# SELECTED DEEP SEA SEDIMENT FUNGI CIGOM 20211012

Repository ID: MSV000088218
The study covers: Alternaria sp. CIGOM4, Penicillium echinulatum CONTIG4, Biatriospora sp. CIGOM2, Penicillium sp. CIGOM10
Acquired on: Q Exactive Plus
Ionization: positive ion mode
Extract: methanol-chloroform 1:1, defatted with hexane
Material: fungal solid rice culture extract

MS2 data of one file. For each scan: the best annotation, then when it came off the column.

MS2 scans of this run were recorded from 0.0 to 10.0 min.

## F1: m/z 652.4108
m/z=87.0445, I=14 <C4H7O2+>
m/z=89.0602, I=100 <C4H9O2+>
m/z=133.0859, I=51 <C6H13O3+>
m/z=177.1119, I=7 <C8H17O4+>
-> Formula C28H58O15, ion [M+NH4]+. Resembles HO-PEG14-OH (OCCOCCOCCOCCOCCOCCOCCOCCOCCOCCOCCOCCOCCOCCO) but not peak for peak; possibly an isomer. It comes off at 2.4 min.

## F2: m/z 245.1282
m/z=70.0658, I=93 <C4H8N+ (C10H9NO2 lost)>
m/z=72.0450, I=12 <C3H6NO+ (C11H11NO lost)>
m/z=72.0814, I=35 <C4H10N+ (C10H7NO2 lost)>
m/z=86.0969, I=38 <C5H12N+ (C9H5NO2 lost)>
m/z=98.0603, I=14 <C5H8NO+ (C9H9NO lost)>
m/z=114.0550, I=10 <C5H8NO2+ (C9H9N lost)>
m/z=120.0808, I=100 <C8H10N+ (C6H7NO2 lost)>
m/z=121.0842, I=8
m/z=128.1069, I=43
m/z=146.1172, I=27
m/z=149.0960, I=8 <C10H13O+ (C4H4N2O lost)>
m/z=166.1224, I=18
m/z=167.0701, I=22
m/z=167.1065, I=15 <C10H15O2+ (C4H2N2 lost)>
m/z=172.0968, I=11
m/z=184.1329, I=56
m/z=202.1435, I=17
m/z=208.1328, I=15
m/z=217.1331, I=13 <C13H17N2O+ (CO lost)>
m/z=226.1433, I=54
m/z=227.0910, I=9
m/z=245.1281, I=96 <C14H17N2O2+ (precursor)>
-> Composition C14H17N2O2+; not identified further. It comes off at 2.2 min.

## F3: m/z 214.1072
m/z=57.0707, I=6 <C4H9+ (C6H7NO4 lost)>
m/z=69.0706, I=8 <C5H9+ (C5H7NO4 lost)>
m/z=85.0653, I=6 <C5H9O+ (C5H7NO3 lost)>
m/z=86.0969, I=9 <C5H12N+ (C5H4O4 lost)>
m/z=112.0759, I=7 <C6H10NO+ (C4H6O3 lost)>
m/z=128.0342, I=7 <C5H6NO3+ (C5H10O lost)>
m/z=129.0911, I=4 <C7H13O2+ (C3H3NO2 lost)>
m/z=140.0341, I=7 <C6H6NO3+ (C4H10O lost)>
m/z=141.0003, I=6
m/z=142.0498, I=12 <C6H8NO3+ (C4H8O lost)>
m/z=154.0858, I=5 <C8H12NO2+ (C2H4O2 lost)>
m/z=168.1015, I=5 <C9H14NO2+ (CH2O2 lost)>
m/z=170.0810, I=5 <C8H12NO3+ (C2H4O lost)>
m/z=170.1174, I=8 <C9H16NO2+ (CO2 lost)>
m/z=172.0966, I=100 <C8H14NO3+ (C2H2O lost)>
m/z=173.1001, I=8
m/z=180.1015, I=4
m/z=196.0965, I=22 <C10H14NO3+ (H2O lost)>
m/z=200.0915, I=32 <C9H14NO4+ (CH2 lost)>
m/z=212.1278, I=6
m/z=214.1070, I=15 <C10H16NO4+ (precursor)>
-> Ion C10H16NO4+, likely [M+H]+ of C10H15NO4; structure open. It comes off at 2.1 min.

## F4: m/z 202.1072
m/z=57.0707, I=44 <C4H9+ (C5H7NO4 lost)>
m/z=76.0399, I=19 <C2H6NO2+ (C7H10O2 lost)>
m/z=84.0813, I=20 <C5H10N+ (C4H6O4 lost)>
m/z=85.0653, I=12 <C5H9O+ (C4H7NO3 lost)>
m/z=101.0236, I=8 <C4H5O3+ (C5H11NO lost)>
m/z=118.0500, I=48 <C4H8NO3+ (C5H8O lost)>
m/z=142.0861, I=100 <C7H12NO2+ (C2H4O2 lost)>
m/z=143.0896, I=7
m/z=172.0966, I=9 <C8H14NO3+ (CH2O lost)>
-> Ion C9H16NO4+, likely [M+H]+ of C9H15NO4; structure open. It comes off at 2.8 min.

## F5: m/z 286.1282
m/z=69.0343, I=7 <C4H5O+>
m/z=72.0815, I=18 <C4H10N+>
m/z=73.0291, I=100 <C3H5O2+>
m/z=87.0446, I=38 <C4H7O2+ (C9H13NO4 lost)>
m/z=96.0812, I=9 <C6H10N+ (C7H10O6 lost)>
m/z=99.0444, I=11 <C5H7O2+ (C8H13NO4 lost)>
m/z=101.0238, I=6 <C4H5O3+ (C9H15NO3 lost)>
m/z=119.0492, I=8 <C8H7O+ (C5H13NO5 lost)>
m/z=128.0341, I=7 <C5H6NO3+ (C8H14O3 lost)>
m/z=140.0703, I=6 <C7H10NO2+ (C6H10O4 lost)>
m/z=143.0339, I=7 <C6H7O4+ (C7H13NO2 lost)>
m/z=154.0861, I=55 <C8H12NO2+ (C5H8O4 lost)>
m/z=155.1062, I=6 <C9H15O2+ (C4H5NO4 lost)>
m/z=158.0810, I=43 <C7H12NO3+ (C6H8O3 lost)>
m/z=170.0808, I=17 <C8H12NO3+ (C5H8O3 lost)>
m/z=181.0853, I=6 <C10H13O3+ (C3H7NO3 lost)>
m/z=182.0810, I=55 <C9H12NO3+ (C4H8O3 lost)>
m/z=183.0847, I=6
m/z=198.0758, I=7 <C9H12NO4+ (C4H8O2 lost)>
m/z=200.0915, I=16 <C9H14NO4+ (C4H6O2 lost)>
m/z=226.1071, I=38 <C11H16NO4+ (C2H4O2 lost)>
m/z=267.1699, I=17
-> Composition C13H20NO6+; not identified further. It comes off at 2.1 min.

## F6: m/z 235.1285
m/z=69.0705, I=5 <C5H9+ (C4H10N2O5 lost)>
m/z=104.0345, I=24 <C3H6NO3+ (C6H13NO2 lost)>
m/z=172.0965, I=100 <C8H14NO3+ (CH5NO2 lost)>
m/z=173.1000, I=9
m/z=191.0699, I=23
-> Ion C9H19N2O5+, likely [M+NH4]+ of C9H15NO5; structure open. Class: Carboxylic acids and derivatives. It comes off at 2.5 min.

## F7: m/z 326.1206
m/z=127.0366, I=15 <C4H8NaO3+ (C9H13NO4 lost)>
m/z=169.0469, I=6 <C6H10NaO4+ (C7H11NO3 lost)>
m/z=172.0965, I=10 <C8H14NO3+ (C5H7NaO4 lost)>
m/z=222.0734, I=100 <C9H13NNaO4+ (C4H8O3 lost)>
m/z=223.0766, I=10
m/z=267.1699, I=14
m/z=285.1805, I=14
m/z=309.1803, I=7
m/z=326.1213, I=8 <C13H21NNaO7+ (precursor)>
-> Composition C13H21NNaO7+; not identified further. This ion alone may not settle the call. It comes off at 2.0 min.

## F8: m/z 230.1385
m/z=86.0969, I=75 <C5H12N+ (C6H8O4 lost)>
m/z=102.0552, I=12 <C4H8NO2+ (C7H12O2 lost)>
m/z=114.0550, I=7 <C5H8NO2+ (C6H12O2 lost)>
m/z=128.1069, I=6 <C7H14NO+ (C4H6O3 lost)>
m/z=146.1172, I=15 <C7H16NO2+ (C4H4O2 lost)>
m/z=170.1173, I=100 <C9H16NO2+ (C2H4O2 lost)>
m/z=171.1208, I=11
-> Ion C11H20NO4+, likely [M+H]+ of C11H19NO4; structure open. Class: Carboxylic acids and derivatives. It comes off at 3.1 min.

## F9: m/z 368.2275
m/z=72.0815, I=6
m/z=130.0862, I=10
m/z=201.1118, I=100 <C10H17O4+ (C6H17NO4 lost)>
m/z=202.1151, I=10
m/z=236.0891, I=5
m/z=245.1380, I=12
m/z=289.1640, I=4
m/z=333.1900, I=12
-> Ion C16H34NO8+, likely [M+NH4]+ of C16H30O8; structure open. It comes off at 2.9 min.
Candidates for C16H30O8 [M+NH4]+, with the chance of each: O=C(O)CCCCCCC(=O)OCCOCCOCCOCCO: 48%; O=C(CCCCCCC(=O)OCCOCCO)OCCOCCO (in silico): 5%; other: 47%

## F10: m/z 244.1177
m/z=86.0969, I=14 <C5H12N+ (C6H6O5 lost)>
m/z=121.1012, I=7 <C9H13+ (C2H5NO5 lost)>
m/z=128.0342, I=10 <C5H6NO3+ (C6H12O2 lost)>
m/z=139.1116, I=5 <C9H15O+ (C2H3NO4 lost)>
m/z=141.0911, I=5 <C8H13O2+ (C3H5NO3 lost)>
m/z=154.0859, I=15 <C8H12NO2+ (C3H6O3 lost)>
m/z=156.1019, I=9 <C8H14NO2+ (C3H4O3 lost)>
m/z=159.1014, I=10 <C8H15O3+ (C3H3NO2 lost)>
m/z=163.1113, I=6
m/z=166.0858, I=6 <C9H12NO2+ (C2H6O3 lost)>
m/z=170.1174, I=6 <C9H16NO2+ (C2H2O3 lost)>
m/z=172.0966, I=89 <C8H14NO3+ (C3H4O2 lost)>
m/z=173.1003, I=7
m/z=174.1128, I=5 <C8H16NO3+ (C3H2O2 lost)>
m/z=180.1019, I=5 <C10H14NO2+ (CH2O2 + H2O lost)>
m/z=184.0966, I=37 <C9H14NO3+ (C2H4O2 lost)>
m/z=198.1122, I=10 <C10H16NO3+ (CH2O2 lost)>
m/z=202.1071, I=100 <C9H16NO4+ (C2H2O lost)>
m/z=203.1107, I=9
m/z=214.1070, I=8 <C10H16NO4+ (CH2O lost)>
m/z=226.1069, I=17 <C11H16NO4+ (H2O lost)>
m/z=242.1386, I=6
-> Composition C11H18NO5+; not identified further. It comes off at 2.8 min.

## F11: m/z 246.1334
m/z=60.0453, I=5 <C2H6NO+ (C9H14O4 lost)>
m/z=69.0706, I=7 <C5H9+ (C6H11NO5 lost)>
m/z=72.0451, I=27 <C3H6NO+ (C8H14O4 lost)>
m/z=72.0815, I=61 <C4H10N+ (C7H10O5 lost)>
m/z=73.0291, I=6 <C3H5O2+ (C8H15NO3 lost)>
m/z=86.0969, I=54 <C5H12N+ (C6H8O5 lost)>
m/z=128.1070, I=100 <C7H14NO+ (C4H6O4 lost)>
m/z=129.1104, I=7
m/z=146.1174, I=48 <C7H16NO2+ (C4H4O3 lost)>
m/z=147.1207, I=4
m/z=184.1331, I=9 <C10H18NO2+ (CH2O3 lost)>
m/z=226.1437, I=7
-> Ion C11H20NO5+, likely [M+H]+ of C11H19NO5; structure open. Class: Carboxylic acids and derivatives. It comes off at 2.2 min.

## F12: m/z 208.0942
m/z=105.0702, I=8 <C8H9+ (CH6NNaO3 lost)>
m/z=107.0106, I=61 <C4H4NaO2+ (C5H11NO lost)>
m/z=124.0733, I=100 <C5H11NNaO+ (C4H4O2 lost)>
m/z=125.0209, I=8 <C4H6NaO3+ (C5H9N lost)>
m/z=125.0766, I=6
m/z=148.0760, I=4 <C9H10NO+ (H5NaO2 lost)>
m/z=153.0655, I=10
m/z=208.0943, I=38 <C9H15NNaO3+ (precursor)>
-> Ion C9H15NNaO3+, likely [M+Na]+ of C9H15NO3; structure open. It comes off at 2.5 min.

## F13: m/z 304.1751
m/z=73.0291, I=57 <C3H5O2+>
m/z=86.0969, I=6 <C5H12N+>
m/z=87.0445, I=25 <C4H7O2+>
m/z=99.0444, I=39 <C5H7O2+>
m/z=128.1069, I=9 <C7H14NO+ (C7H12O5 lost)>
m/z=155.1064, I=100 <C9H15O2+ (C5H11NO4 lost)>
m/z=156.1109, I=7
m/z=172.1329, I=10 <C9H18NO2+ (C5H8O4 lost)>
m/z=190.1434, I=13 <C9H20NO3+ (C5H6O3 lost)>
m/z=214.1436, I=9 <C11H20NO3+ (C3H6O3 lost)>
m/z=276.1802, I=8 <C13H26NO5+ (CO lost)>
-> Composition C14H26NO6+; not identified further. It comes off at 3.0 min.

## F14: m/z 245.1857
m/z=72.0815, I=70 <C4H10N+ (C8H15NO3 lost)>
m/z=86.0969, I=100 <C5H12N+ (C7H13NO3 lost)>
m/z=87.1001, I=5
m/z=100.0761, I=20 <C5H10NO+ (C7H15NO2 lost)>
m/z=128.1071, I=5 <C7H14NO+ (C5H11NO2 lost)>
m/z=132.1019, I=29 <C6H14NO2+ (C6H11NO lost)>
m/z=146.1174, I=56 <C7H16NO2+ (C5H9NO lost)>
m/z=147.1209, I=4
m/z=172.0966, I=5 <C8H14NO3+ (C4H11N lost)>
m/z=185.1645, I=6 <C10H21N2O+ (C2H4O2 lost)>
-> Ion C12H25N2O3+, likely [M+H]+ of C12H24N2O3; structure open. Class: Carboxylic acids and derivatives. It comes off at 2.0 min.

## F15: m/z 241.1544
m/z=84.9601, I=2
m/z=86.0605, I=6 <C4H8NO+ (C8H13NO2 lost)>
m/z=136.1119, I=1 <C9H14N+ (C3H7NO3 lost)>
m/z=138.1276, I=2 <C9H16N+ (C3H5NO3 lost)>
m/z=154.1227, I=1 <C9H16NO+ (C3H5NO2 lost)>
m/z=164.1069, I=3 <C10H14NO+ (C2H7NO2 lost)>
m/z=172.0966, I=2 <C8H14NO3+ (C4H7N lost)>
m/z=184.0839, I=2
m/z=196.1330, I=22 <C11H18NO2+ (CH3NO lost)>
m/z=197.1372, I=3
m/z=197.1642, I=5 <C11H21N2O+ (CO2 lost)>
m/z=198.1123, I=14 <C10H16NO3+ (C2H5N lost)>
m/z=208.0580, I=1
m/z=213.1594, I=15 <C11H21N2O2+ (CO lost)>
m/z=214.1635, I=2
m/z=224.1279, I=6 <C12H18NO3+ (NH3 lost)>
m/z=225.1260, I=1
m/z=241.1543, I=100 <C12H21N2O3+ (precursor)>
-> Composition C12H21N2O3+; not identified further. Class: Carboxylic acids and derivatives. It comes off at 1.9 min.

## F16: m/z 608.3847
m/z=87.0445, I=11 <C4H7O2+>
m/z=89.0602, I=100 <C4H9O2+>
m/z=133.0859, I=50 <C6H13O3+>
m/z=177.1120, I=9 <C8H17O4+>
m/z=275.1041, I=7
-> Level 3: C26H54O14 | [M+NH4]+ | HO-PEG13-OH or isomer | OCCOCCOCCOCCOCCOCCOCCOCCOCCOCCOCCOCCOCCO. It comes off at 2.4 min.

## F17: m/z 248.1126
m/z=69.0706, I=43 <C5H9+ (C5H9NO6 lost)>
m/z=73.0291, I=96 <C3H5O2+ (C7H13NO4 lost)>
m/z=74.0243, I=4 <C2H4NO2+ (C8H14O4 lost)>
m/z=86.0969, I=16 <C5H12N+ (C5H6O6 lost)>
m/z=87.1001, I=7
m/z=90.0190, I=24 <C2H4NO3+ (C8H14O3 lost)>
m/z=100.0760, I=16 <C5H10NO+ (C5H8O5 lost)>
m/z=102.0189, I=8 <C3H4NO3+ (C7H14O3 lost)>
m/z=112.0759, I=21 <C6H10NO+ (C4H8O5 lost)>
m/z=116.0343, I=52 <C4H6NO3+ (C6H12O3 lost)>
m/z=130.0862, I=9 <C6H12NO2+ (C4H6O4 lost)>
m/z=134.0448, I=10 <C4H8NO4+ (C6H10O2 lost)>
m/z=156.1018, I=100 <C8H14NO2+ (C2H4O4 lost)>
m/z=157.1056, I=9
m/z=158.0810, I=37 <C7H12NO3+ (C3H6O3 lost)>
m/z=184.0967, I=12 <C9H14NO3+ (CH2O2 + H2O lost)>
m/z=187.0866, I=4
m/z=202.1071, I=71 <C9H16NO4+ (CH2O2 lost)>
m/z=203.1104, I=7
m/z=230.1023, I=7 <C10H16NO5+ (H2O lost)>
-> Ion C10H18NO6+, likely [M+H]+ of C10H17NO6; structure open. Class: Carboxylic acids and derivatives. It comes off at 2.0 min.

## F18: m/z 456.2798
m/z=89.0602, I=8 <C4H9O2+>
m/z=133.0858, I=4 <C6H13O3+>
m/z=201.1118, I=100 <C10H17O4+>
m/z=202.1151, I=11
m/z=245.1379, I=18 <C12H21O5+>
m/z=289.1640, I=12
-> Ion C20H42NO10+, likely [M+NH4]+ of C20H38O10; structure open. It comes off at 3.0 min.
Candidates for C20H38O10 [M+NH4]+, with the chance of each: O=C(O)CCCCCCC(=O)OCCOCCOCCOCCOCCOCCO (in silico): 18%; other: 82%

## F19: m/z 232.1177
m/z=57.0707, I=28 <C4H9+ (C6H9NO5 lost)>
m/z=72.0450, I=29 <C3H6NO+ (C7H12O4 lost)>
m/z=72.0815, I=9 <C4H10N+ (C6H8O5 lost)>
m/z=85.0653, I=9 <C5H9O+ (C5H9NO4 lost)>
m/z=86.0969, I=55 <C5H12N+ (C5H6O5 lost)>
m/z=104.0709, I=10 <C4H10NO2+ (C6H8O3 lost)>
m/z=113.0235, I=19 <C5H5O3+ (C5H13NO2 lost)>
m/z=121.0648, I=14 <C8H9O+ (C2H9NO4 lost)>
m/z=128.1070, I=50 <C7H14NO+ (C3H4O4 lost)>
m/z=129.0910, I=65 <C7H13O2+ (C3H5NO3 lost)>
m/z=130.0499, I=32 <C5H8NO3+ (C5H10O2 lost)>
m/z=138.0548, I=15 <C7H8NO2+ (C3H10O3 lost)>
m/z=140.0704, I=14 <C7H10NO2+ (C3H8O3 lost)>
m/z=158.0810, I=100 <C7H12NO3+ (C3H6O2 lost)>
m/z=159.0846, I=18
m/z=170.0809, I=27 <C8H12NO3+ (C2H6O2 lost)>
m/z=171.1013, I=20 <C9H15O3+ (CH3NO2 lost)>
m/z=172.0964, I=39 <C8H14NO3+ (C2H4O2 lost)>
m/z=188.0915, I=97 <C8H14NO4+ (C2H4O lost)>
m/z=188.1276, I=30 <C9H18NO3+ (CO2 lost)>
m/z=189.0949, I=24
m/z=212.0915, I=14
-> Ion C10H18NO5+, likely [M+H]+ of C10H17NO5; structure open. Class: Carboxylic acids and derivatives. It comes off at 1.8 min.

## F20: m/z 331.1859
m/z=60.0450, I=6 <C2H6NO+>
m/z=69.0705, I=10 <C5H9+>
m/z=72.0450, I=27 <C3H6NO+>
m/z=73.0290, I=6 <C3H5O2+>
m/z=86.0969, I=83 <C5H12N+>
m/z=87.0444, I=7 <C4H7O2+>
m/z=87.1001, I=4
m/z=113.0598, I=6 <C6H9O2+>
m/z=128.0342, I=6 <C5H6NO3+>
m/z=128.1069, I=100 <C7H14NO+>
m/z=129.1104, I=7
m/z=140.1433, I=12 <C9H18N+ (C6H9NO6 lost)>
m/z=146.1174, I=7 <C7H16NO2+ (C8H11NO4 lost)>
m/z=158.1537, I=6 <C9H20NO+ (C6H7NO5 lost)>
m/z=172.0969, I=6 <C8H14NO3+ (C7H13NO3 lost)>
m/z=184.0965, I=24 <C9H14NO3+ (C6H13NO3 lost)>
m/z=218.1017, I=4
m/z=226.1069, I=13 <C11H16NO4+ (C4H11NO2 lost)>
m/z=243.1702, I=9 <C12H23N2O3+ (C3H4O3 lost)>
m/z=285.1802, I=60
m/z=286.1835, I=8
m/z=289.1751, I=8
-> Ion C15H27N2O6+, likely [M+H]+ of C15H26N2O6; structure open. Class: Carboxylic acids and derivatives. It comes off at 3.0 min.

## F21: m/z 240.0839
m/z=57.0708, I=11 <C4H9+ (C5H6NNaO5 lost)>
m/z=71.0498, I=7 <C4H7O+ (C5H8NNaO4 lost)>
m/z=73.0291, I=13 <C3H5O2+ (C6H10NNaO3 lost)>
m/z=81.0704, I=6 <C6H9+ (C3H6NNaO5 lost)>
m/z=86.0969, I=10 <C5H12N+ (C4H3NaO5 lost)>
m/z=97.0652, I=8 <C6H9O+ (C3H6NNaO4 lost)>
m/z=108.0786, I=28 <C5H11NNa+ (C4H4O5 lost)>
m/z=121.1013, I=11
m/z=127.0001, I=100 <C3H4NaO4+ (C6H11NO lost)>
m/z=163.0730, I=9 <C8H12NaO2+ (CH3NO3 lost)>
m/z=164.0695, I=6 <C7H11NNaO2+ (C2H4O3 lost)>
m/z=165.0550, I=13 <C9H9O3+ (H6NNaO2 lost)>
m/z=170.0808, I=17 <C8H12NO3+ (CH3NaO2 lost)>
m/z=172.0965, I=14 <C8H14NO3+ (CHNaO2 lost)>
m/z=179.0340, I=18
m/z=181.1212, I=10
m/z=196.0962, I=7
m/z=198.1130, I=7
m/z=200.0924, I=19 <C9H14NO4+ (HNaO lost)>
m/z=209.0799, I=8
m/z=224.1281, I=17
m/z=240.0835, I=96 <C9H15NNaO5+ (precursor)>
-> Ion C9H15NNaO5+, likely [M+Na]+ of C9H15NO5; structure open. Class: Carboxylic acids and derivatives. It comes off at 2.6 min.
Candidates for C9H15NO5 [M+Na]+, with the chance of each: CC(C)CC(NC(=O)C(=O)CO)C(=O)O (in silico): 6%; CCC(C)C(NC(=O)C(=O)CO)C(=O)O (in silico): 4%; other: 90%

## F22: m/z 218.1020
m/z=69.0706, I=31 <C5H9+ (C4H7NO5 lost)>
m/z=104.0345, I=100 <C3H6NO3+ (C6H10O2 lost)>
m/z=112.0759, I=8 <C6H10NO+ (C3H6O4 lost)>
m/z=116.0343, I=12 <C4H6NO3+ (C5H10O2 lost)>
m/z=172.0965, I=90 <C8H14NO3+ (CH2O2 lost)>
m/z=173.1001, I=9
-> Ion C9H16NO5+, likely [M+H]+ of C9H15NO5; structure open. Class: Carboxylic acids and derivatives. It comes off at 2.5 min.
Candidates for C9H15NO5 [M+H]+, with the chance of each: CCC(C)C(NC(=O)C(=O)OC)C(=O)O (in silico): 17%; other: 83%

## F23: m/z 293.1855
m/z=73.0291, I=7 <C3H5O2+>
m/z=86.0969, I=33 <C5H12N+>
m/z=120.0808, I=100 <C8H10N+ (C8H15NO3 lost)>
m/z=121.0843, I=8
m/z=146.1173, I=37 <C7H16NO2+ (C9H9NO lost)>
m/z=180.1016, I=12 <C10H14NO2+ (C6H11NO lost)>
-> Ion C16H25N2O3+, likely [M+H]+ of C16H24N2O3; structure open. Class: Carboxylic acids and derivatives. It comes off at 2.9 min.
Candidates for C16H24N2O3 [M+H]+, with the chance of each: COC(=O)C(CC(C)C)NC(=O)C(N)Cc1ccccc1: 46%; COC(=O)C(Cc1ccccc1)NC(=O)C(N)CC(C)C: 7%; CCC(C)C(NC(=O)C(N)Cc1ccccc1)C(=O)OC (in silico): 3%; other: 44%

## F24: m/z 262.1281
m/z=73.0290, I=28 <C3H5O2+ (C8H15NO4 lost)>
m/z=86.0969, I=11 <C5H12N+ (C6H8O6 lost)>
m/z=87.1001, I=5
m/z=98.0968, I=6 <C6H12N+ (C5H8O6 lost)>
m/z=102.0553, I=20 <C4H8NO2+ (C7H12O4 lost)>
m/z=148.0603, I=12 <C5H10NO4+ (C6H10O2 lost)>
m/z=160.0602, I=6 <C6H10NO4+ (C5H10O2 lost)>
m/z=170.1173, I=42 <C9H16NO2+ (C2H4O4 lost)>
m/z=188.1279, I=8 <C9H18NO3+ (C2H2O3 lost)>
m/z=216.1228, I=100 <C10H18NO4+ (CH2O2 lost)>
m/z=217.1261, I=11
-> Ion C11H20NO6+, likely [M+H]+ of C11H19NO6; structure open. Class: Carboxylic acids and derivatives. It comes off at 2.6 min.
